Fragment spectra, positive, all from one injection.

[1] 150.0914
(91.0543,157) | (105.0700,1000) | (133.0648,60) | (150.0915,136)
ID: Fragments: 133.0648 C9H9O+, 105.0700 C8H9+, 91.0543 C7H7+. Composition C9H12NO+; not identified further. (p = 1.00). RT = 2.2 min

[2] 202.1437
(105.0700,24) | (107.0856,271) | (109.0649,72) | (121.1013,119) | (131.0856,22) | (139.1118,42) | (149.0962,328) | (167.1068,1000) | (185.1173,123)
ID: Assigned ions: 167.1068 C10H15O2+, 149.0962 C10H13O+, 107.0856 C8H11+. Likely formula C10H16O3 ([M+NH4]+, ion C10H20NO3+). Likely class: Lactones. (p = 0.99). RT = 2.2 min.
Chance of each structure for C10H16O3 [M+NH4]+: CC(=O)CCCCC1CCC(=O)O1 (in silico) 0.17 | CC(=O)CCC1CC(=O)OC1(C)C 0.03 | 6,6-dimethyl-5-(2-oxopropyl)oxan-2-one, CC(=O)CC1CCC(=O)OC1(C)C 0.03 | other 0.77

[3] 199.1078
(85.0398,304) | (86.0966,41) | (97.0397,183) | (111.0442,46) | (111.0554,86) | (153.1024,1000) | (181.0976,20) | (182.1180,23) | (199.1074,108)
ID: Assigned ions: 153.1024 C8H13N2O+, 85.0398 C3H5N2O+. Likely formula C9H14N2O3 ([M+H]+, ion C9H15N2O3+). Likely class: Carboxylic acids and derivatives. (p = 0.97). RT = 2.2 min.
Chance of each structure for C9H14N2O3 [M+H]+: 2-[(2-isocyanoacetyl)amino]-4-methylpentanoic acid, [C-]#[N+]CC(=O)NC(CC(C)C)C(=O)O 0.25 | 4-methyl-2-(2-oxo-1H-imidazol-3-yl)pentanoic acid, CC(C)CC(C(=O)O)n1cc[nH]c1=O 0.07 | other 0.68

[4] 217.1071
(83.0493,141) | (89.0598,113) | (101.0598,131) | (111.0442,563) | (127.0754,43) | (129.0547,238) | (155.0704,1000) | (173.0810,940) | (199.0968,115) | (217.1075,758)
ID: Peaks explained: 173.0810 C8H13O4+, 155.0704 C8H11O3+, 129.0547 C6H9O3+, 111.0442 C6H7O2+. Composition C10H17O5+; not identified further. (p = 0.99). RT = 2.2 min

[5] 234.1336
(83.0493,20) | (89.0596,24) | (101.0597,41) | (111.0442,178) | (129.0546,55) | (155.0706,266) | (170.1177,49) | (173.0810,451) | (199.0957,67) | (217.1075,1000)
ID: Peaks explained: 217.1075 C10H17O5+, 173.0810 C8H13O4+. Composition C10H20NO5+; not identified further. (p = 1.00). RT = 2.2 min

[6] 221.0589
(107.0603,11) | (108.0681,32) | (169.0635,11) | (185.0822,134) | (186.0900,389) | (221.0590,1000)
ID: Likely formula C10H9ClN4 ([M+H]+, ion C10H10ClN4+). (p = 0.98). RT = 2.3 min.
Chance of each structure for C10H9ClN4 [M+H]+: 4-N-(6-chloropyridazin-3-yl)benzene-1,4-diamine, Nc1ccc(Nc2ccc(Cl)nn2)cc1 0.23 | 4-N-(5-chloropyrimidin-2-yl)benzene-1,4-diamine, Nc1ccc(Nc2ncc(Cl)cn2)cc1 0.04 | Nc1ccc(Nc2nccc(Cl)n2)cc1 (in silico) 0.03 | other 0.70

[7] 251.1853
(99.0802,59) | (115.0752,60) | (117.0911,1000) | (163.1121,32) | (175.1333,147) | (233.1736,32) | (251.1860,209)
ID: Fragments: 175.1333 C9H19O3+, 117.0911 C6H13O2+, 115.0752 C6H11O2+, 99.0802 C6H11O+. Likely formula C12H26O5 ([M+H]+, ion C12H27O5+). Likely class: Organooxygen compounds. (p = 1.00). RT = 2.3 min.
Chance of each structure for C12H26O5 [M+H]+: CC(O)COCC(C)OC(C)COCC(C)O 0.29 | Tetrapropylene glycol, CC(O)COC(C)COC(C)COC(C)CO 0.18 | CC(O)COC(C)COCC(C)OCC(C)O 0.17 | 1-[2-[2-(2-hydroxypropoxy)propoxy]propoxy]propan-2-ol, CC(O)COCC(C)OCC(C)OCC(C)O 0.09 | 3-[3-[3-(3-hydroxypropoxy)propoxy]propoxy]propan-1-ol, OCCCOCCCOCCCOCCCO 0.09 | other 0.18

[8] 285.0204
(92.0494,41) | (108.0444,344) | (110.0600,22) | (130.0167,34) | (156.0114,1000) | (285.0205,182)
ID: Fragments: 156.0114 C6H6NO2S+, 130.0167 C4H5ClN3+, 110.0600 C6H8NO+, 108.0444 C6H6NO+, 92.0494 C6H6N+. Neutral formula C10H9ClN4O2S ([M+H]+); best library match Sulfachloropyridazine, SMILES Nc1ccc(S(=O)(=O)Nc2ccc(Cl)nn2)cc1. Compound class: Benzenoids / Benzene and substituted derivatives. RT = 2.3 min

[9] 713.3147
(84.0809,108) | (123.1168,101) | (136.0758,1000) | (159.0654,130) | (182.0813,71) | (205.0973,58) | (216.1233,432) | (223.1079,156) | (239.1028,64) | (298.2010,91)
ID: Fragment formulas: 223.1079 C11H15N2O3+, 216.1233 C10H18NO4+, 136.0758 C8H10NO+. Likely formula C34H44N6O11 ([M+H]+, ion C34H45N6O11+). Likely class: Polypeptides. (p = 0.90). RT = 2.4 min.
Chance of each structure for C34H44N6O11 [M+H]+: CC(C)CC(NC(=O)C1CCC(=O)N1)C(=O)NC(CO)C(=O)NC(Cc1ccc(O)cc1)C(=O)NCC(=O)NC(Cc1ccc(O)cc1)C(=O)O (in silico) 0.14 | CCC(C)C(NC(=O)C1CCC(=O)N1)C(=O)NC(CO)C(=O)NC(Cc1ccc(O)cc1)C(=O)NCC(=O)NC(Cc1ccc(O)cc1)C(=O)O (in silico) 0.04 | other 0.82

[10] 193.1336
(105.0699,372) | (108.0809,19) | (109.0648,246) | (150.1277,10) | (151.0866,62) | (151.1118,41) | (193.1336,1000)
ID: Likely formula C11H16N2O ([M+H]+, ion C11H17N2O+). (p = 0.97). RT = 2.5 min

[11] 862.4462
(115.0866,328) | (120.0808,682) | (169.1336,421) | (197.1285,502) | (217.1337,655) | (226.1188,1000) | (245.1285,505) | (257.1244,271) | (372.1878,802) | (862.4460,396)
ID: Fragment formulas: 245.1285 C14H17N2O2+, 226.1188 C10H16N3O3+, 217.1337 C13H17N2O+, 120.0808 C8H10N+. Likely formula C43H59N9O10 ([M+H]+, ion C43H60N9O10+). (p = 0.94). RT = 2.5 min.
Chance of each structure for C43H59N9O10 [M+H]+: CC(C)C(N)C(=O)N1CCCC1C(=O)NC(Cc1ccccc1)C(=O)NC(Cc1ccccc1)C(=O)N1CCCC1C(=O)NC(CCC(N)=O)C(=O)NC(CCC(N)=O)C(=O)O (in silico) 0.21 | other 0.79

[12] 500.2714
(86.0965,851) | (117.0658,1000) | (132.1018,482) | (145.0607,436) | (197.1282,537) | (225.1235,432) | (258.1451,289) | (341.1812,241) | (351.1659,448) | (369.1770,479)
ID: Assigned ions: 197.1282 C10H17N2O2+, 132.1018 C6H14NO2+, 117.0658 C4H9N2O2+, 86.0965 C5H12N+. Likely formula C22H37N5O8 ([M+H]+, ion C22H38N5O8+). (p = 0.99). RT = 2.6 min

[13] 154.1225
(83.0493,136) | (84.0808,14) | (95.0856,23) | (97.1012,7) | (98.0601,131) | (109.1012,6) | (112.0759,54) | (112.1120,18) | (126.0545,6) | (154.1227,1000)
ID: Main product ions: 112.0759 C6H10NO+, 98.0601 C5H8NO+, 83.0493 C5H7O+. Composition C9H16NO+; not identified further. (p = 1.00). RT = 2.6 min

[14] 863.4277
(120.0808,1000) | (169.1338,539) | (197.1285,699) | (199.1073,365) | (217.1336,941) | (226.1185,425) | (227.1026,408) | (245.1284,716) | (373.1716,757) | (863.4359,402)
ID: Fragment formulas: 245.1284 C14H17N2O2+, 217.1336 C13H17N2O+, 197.1285 C10H17N2O2+, 120.0808 C8H10N+. Likely formula C43H58N8O11 ([M+H]+, ion C43H59N8O11+). (p = 0.95). RT = 2.6 min

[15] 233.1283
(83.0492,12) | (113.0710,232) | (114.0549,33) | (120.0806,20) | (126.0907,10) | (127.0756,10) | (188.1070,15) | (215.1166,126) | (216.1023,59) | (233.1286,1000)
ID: Fragment formulas: 216.1023 C13H14NO2+, 188.1070 C12H14NO+, 120.0806 C8H10N+, 114.0549 C5H8NO2+, 113.0710 C5H9N2O+, 83.0492 C5H7O+. Composition C13H17N2O2+; not identified further. (p = 0.99). RT = 2.6 min

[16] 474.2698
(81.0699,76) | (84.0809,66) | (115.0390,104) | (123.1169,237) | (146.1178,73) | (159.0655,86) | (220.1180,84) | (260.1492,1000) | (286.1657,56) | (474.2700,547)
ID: Assigned ions: 260.1492 C12H22NO5+, 159.0655 C7H11O4+, 123.1169 C9H15+, 115.0390 C5H7O3+. Likely formula C23H39NO9 ([M+H]+, ion C23H40NO9+). Likely class: Carboxylic acids and derivatives. (p = 0.94). RT = 2.7 min.
Chance of each structure for C23H39NO9 [M+H]+: COC(=O)CCC(=O)OCCOCCN1C(C)(C)CC(OC(=O)CCC(=O)OC)CC1(C)C (in silico) 0.22 | other 0.78

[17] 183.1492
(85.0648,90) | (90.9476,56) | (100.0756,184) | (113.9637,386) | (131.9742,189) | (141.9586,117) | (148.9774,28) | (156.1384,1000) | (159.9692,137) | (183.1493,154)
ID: Fragment formulas: 156.1384 C9H18NO+, 100.0756 C5H10NO+, 85.0648 C5H9O+. Likely formula C10H18N2O ([M+H]+, ion C10H19N2O+). (p = 0.92). RT = 2.7 min

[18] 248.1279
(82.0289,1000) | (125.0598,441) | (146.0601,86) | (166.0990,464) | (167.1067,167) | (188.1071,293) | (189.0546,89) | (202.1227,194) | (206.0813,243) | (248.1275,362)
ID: Fragments: 206.0813 C11H12NO3+, 202.1227 C13H16NO+, 188.1071 C12H14NO+, 167.1067 C10H15O2+, 125.0598 C7H9O2+, 82.0289 C4H4NO+. Likely formula C14H17NO3 ([M+H]+, ion C14H18NO3+). (p = 0.95). RT = 2.8 min

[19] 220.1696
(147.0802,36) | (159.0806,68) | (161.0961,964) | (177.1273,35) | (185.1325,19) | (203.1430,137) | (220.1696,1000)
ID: Fragment formulas: 203.1430 C14H19O+, 161.0961 C11H13O+. Composition C14H22NO+; not identified further. (p = 1.00). RT = 2.8 min

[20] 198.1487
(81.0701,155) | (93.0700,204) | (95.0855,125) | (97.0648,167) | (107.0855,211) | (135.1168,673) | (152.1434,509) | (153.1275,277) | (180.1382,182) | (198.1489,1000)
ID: Fragment formulas: 152.1434 C10H18N+, 135.1168 C10H15+. Composition C11H20NO2+; not identified further. (p = 1.00). RT = 2.8 min

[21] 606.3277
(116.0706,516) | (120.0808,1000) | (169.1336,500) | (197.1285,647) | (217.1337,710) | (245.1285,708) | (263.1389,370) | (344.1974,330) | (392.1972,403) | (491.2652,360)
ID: Assigned ions: 245.1285 C14H17N2O2+, 217.1337 C13H17N2O+, 197.1285 C10H17N2O2+, 169.1336 C9H17N2O+, 120.0808 C8H10N+, 116.0706 C5H10NO2+. Likely formula C33H43N5O6 ([M+H]+, ion C33H44N5O6+). Likely class: Polypeptides. (p = 1.00). RT = 2.9 min.
Chance of each structure for C33H43N5O6 [M+H]+: CC(C)C(N)C(=O)N1CCCC1C(=O)NC(Cc1ccccc1)C(=O)NC(Cc1ccccc1)C(=O)N1CCCC1C(=O)O (in silico) 0.22 | other 0.78

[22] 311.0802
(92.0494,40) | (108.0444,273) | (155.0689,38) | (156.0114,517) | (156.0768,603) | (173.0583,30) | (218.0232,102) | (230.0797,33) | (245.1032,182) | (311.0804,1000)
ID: Fragment formulas: 245.1032 C12H13N4O2+, 156.0768 C6H10N3O2+, 156.0114 C6H6NO2S+, 108.0444 C6H6NO+. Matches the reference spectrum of Sulfadimethoxine. Formula C12H14N4O4S, ion [M+H]+, structure COc1cc(NS(=O)(=O)c2ccc(N)cc2)nc(OC)n1. (Benzenoids > Benzene and substituted derivatives). RT = 2.9 min

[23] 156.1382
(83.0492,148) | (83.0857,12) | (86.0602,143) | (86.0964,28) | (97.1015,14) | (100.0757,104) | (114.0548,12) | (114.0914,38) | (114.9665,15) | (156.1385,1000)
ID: Fragment formulas: 114.0914 C6H12NO+, 100.0757 C5H10NO+, 97.1015 C7H13+, 86.0964 C5H12N+, 86.0602 C4H8NO+, 83.0492 C5H7O+. Likely formula C9H17NO ([M+H]+, ion C9H18NO+). (p = 0.97). RT = 2.9 min.
Chance of each structure for C9H17NO [M+H]+: 3-methyl-N-(2-methylpropyl)but-2-enamide, CC(C)=CC(=O)NCC(C)C 0.34 | N-pentylbut-2-enamide, CC=CC(=O)NCCCCC 0.13 | other 0.53

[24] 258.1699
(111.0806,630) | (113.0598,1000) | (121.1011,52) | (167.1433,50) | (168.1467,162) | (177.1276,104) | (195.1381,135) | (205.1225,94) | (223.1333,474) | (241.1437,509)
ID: Fragment formulas: 241.1437 C13H21O4+, 223.1333 C13H19O3+, 113.0598 C6H9O2+, 111.0806 C7H11O+. Composition C13H24NO4+; not identified further. (p = 1.00). RT = 3.0 min

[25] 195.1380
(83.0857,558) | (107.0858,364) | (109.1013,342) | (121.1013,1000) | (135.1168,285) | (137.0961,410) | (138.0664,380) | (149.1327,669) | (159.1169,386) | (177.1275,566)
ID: Fragment formulas: 149.1327 C11H17+, 121.1013 C9H13+. Composition C12H19O2+; not identified further. (p = 1.00). RT = 3.0 min

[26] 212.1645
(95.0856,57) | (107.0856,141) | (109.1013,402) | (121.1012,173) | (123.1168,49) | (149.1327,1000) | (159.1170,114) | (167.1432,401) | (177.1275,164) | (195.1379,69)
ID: Peaks explained: 149.1327 C11H17+, 109.1013 C8H13+. Composition C12H22NO2+; not identified further. (p = 1.00). RT = 3.0 min

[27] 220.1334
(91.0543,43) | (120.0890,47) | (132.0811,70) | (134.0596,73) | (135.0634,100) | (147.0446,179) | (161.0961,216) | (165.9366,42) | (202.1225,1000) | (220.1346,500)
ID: Fragments: 202.1225 C13H16NO+, 161.0961 C11H13O+, 147.0446 C9H7O2+. Likely formula C13H17NO2 ([M+H]+, ion C13H18NO2+). (p = 0.89). RT = 3.0 min.
Chance of each structure for C13H17NO2 [M+H]+: N-[4-(2-methylpropyl)phenyl]-2-oxopropanamide, CC(=O)C(=O)Nc1ccc(CC(C)C)cc1 0.13 | other 0.87

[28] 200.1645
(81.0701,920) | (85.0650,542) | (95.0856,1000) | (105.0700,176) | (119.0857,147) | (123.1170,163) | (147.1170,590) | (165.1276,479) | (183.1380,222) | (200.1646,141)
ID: Fragment formulas: 147.1170 C11H15+, 95.0856 C7H11+, 85.0650 C5H9O+, 81.0701 C6H9+. Composition C11H22NO2+; not identified further. (p = 0.96). RT = 3.0 min

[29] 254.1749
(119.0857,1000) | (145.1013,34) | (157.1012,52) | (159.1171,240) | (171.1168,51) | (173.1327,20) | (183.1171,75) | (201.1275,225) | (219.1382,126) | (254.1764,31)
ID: Fragments: 159.1171 C12H15+, 119.0857 C9H11+. Likely formula C14H20O3 ([M+NH4]+, ion C14H24NO3+). (p = 0.96). RT = 3.0 min

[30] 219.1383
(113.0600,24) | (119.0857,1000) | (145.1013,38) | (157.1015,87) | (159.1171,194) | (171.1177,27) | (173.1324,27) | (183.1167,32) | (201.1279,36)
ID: Peaks explained: 159.1171 C12H15+, 157.1015 C12H13+, 119.0857 C9H11+. Composition C14H19O2+; not identified further. (p = 1.00). RT = 3.0 min

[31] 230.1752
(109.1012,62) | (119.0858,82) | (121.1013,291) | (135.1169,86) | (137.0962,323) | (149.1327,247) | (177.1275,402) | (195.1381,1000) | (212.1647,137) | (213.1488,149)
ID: Peaks explained: 213.1488 C12H21O3+, 195.1381 C12H19O2+, 177.1275 C12H17O+, 149.1327 C11H17+, 137.0962 C9H13O+, 121.1013 C9H13+. Likely formula C12H20O3 ([M+NH4]+, ion C12H24NO3+). Likely class: Lactones. (p = 0.97). RT = 3.1 min

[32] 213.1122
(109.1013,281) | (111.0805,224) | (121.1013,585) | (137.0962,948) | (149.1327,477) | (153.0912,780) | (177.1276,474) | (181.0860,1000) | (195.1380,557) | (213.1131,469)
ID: Composition C11H17O4+; not identified further. (p = 0.93). RT = 3.1 min

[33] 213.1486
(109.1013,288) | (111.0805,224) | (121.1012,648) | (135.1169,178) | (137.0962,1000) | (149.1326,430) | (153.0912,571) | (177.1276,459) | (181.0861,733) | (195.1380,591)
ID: Likely formula C12H20O3 ([M+H]+, ion C12H21O3+). (p = 0.96). RT = 3.1 min

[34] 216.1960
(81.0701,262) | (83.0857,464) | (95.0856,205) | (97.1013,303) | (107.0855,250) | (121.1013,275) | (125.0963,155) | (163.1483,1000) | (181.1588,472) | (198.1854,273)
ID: Assigned ions: 198.1854 C12H24NO+, 181.1588 C12H21O+, 163.1483 C12H19+, 121.1013 C9H13+, 97.1013 C7H13+, 83.0857 C6H11+. Composition C12H26NO2+; not identified further. (p = 1.00). RT = 3.2 min

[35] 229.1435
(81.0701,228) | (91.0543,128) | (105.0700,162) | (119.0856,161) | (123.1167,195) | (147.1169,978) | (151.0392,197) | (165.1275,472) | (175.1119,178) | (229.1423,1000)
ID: Main product ions: 165.1275 C11H17O+, 147.1169 C11H15+, 81.0701 C6H9+. [M+H]+ of C12H20O4. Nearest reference: FA 12:2;O2; the fit is partial. RT = 3.2 min

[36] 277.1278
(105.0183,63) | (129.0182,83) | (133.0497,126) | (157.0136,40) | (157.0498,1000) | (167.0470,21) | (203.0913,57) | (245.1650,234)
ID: Assigned ions: 157.0498 C7H9O4+, 133.0497 C5H9O4+. Level 2: Triethyl citrate | C12H20O7 | [M+H]+ | CCOC(=O)CC(O)(CC(=O)OCC)C(=O)OCC. Class: Organic acids and derivatives > Carboxylic acids and derivatives. RT = 3.2 min

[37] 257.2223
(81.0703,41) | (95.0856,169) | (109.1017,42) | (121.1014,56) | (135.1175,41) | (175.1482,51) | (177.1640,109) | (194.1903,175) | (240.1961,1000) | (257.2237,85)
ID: Main product ions: 240.1961 C14H26NO2+, 194.1903 C13H24N+, 95.0856 C7H11+. Likely formula C14H28N2O2 ([M+H]+, ion C14H29N2O2+). Likely class: Fatty Acyls. (p = 0.78). RT = 3.3 min.
Chance of each structure: tetradecanediamide, NC(=O)CCCCCCCCCCCCC(N)=O as [M+H]+ 0.44 | 13-cyanotridecanoic acid, N#CCCCCCCCCCCCCC(=O)O as [M+NH4]+ 0.07 | other 0.49

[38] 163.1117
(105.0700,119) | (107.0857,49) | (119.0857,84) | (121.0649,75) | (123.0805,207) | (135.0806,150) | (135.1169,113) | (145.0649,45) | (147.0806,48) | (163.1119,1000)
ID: Fragment formulas: 135.1169 C10H15+, 135.0806 C9H11O+, 123.0805 C8H11O+, 121.0649 C8H9O+, 119.0857 C9H11+, 105.0700 C8H9+. Composition C11H15O+; not identified further. Possibly formed in the source. (p = 1.00). RT = 3.3 min

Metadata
Organism: Homo sapiens
Acquired on: Q Exactive
Method: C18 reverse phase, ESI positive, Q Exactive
Clinical group: no disease reported
Material: tooth powder
Extract: methanol-water (1:1)
Data set: phase2 1000 teeth
Tags: Teeth, Stains
MassIVE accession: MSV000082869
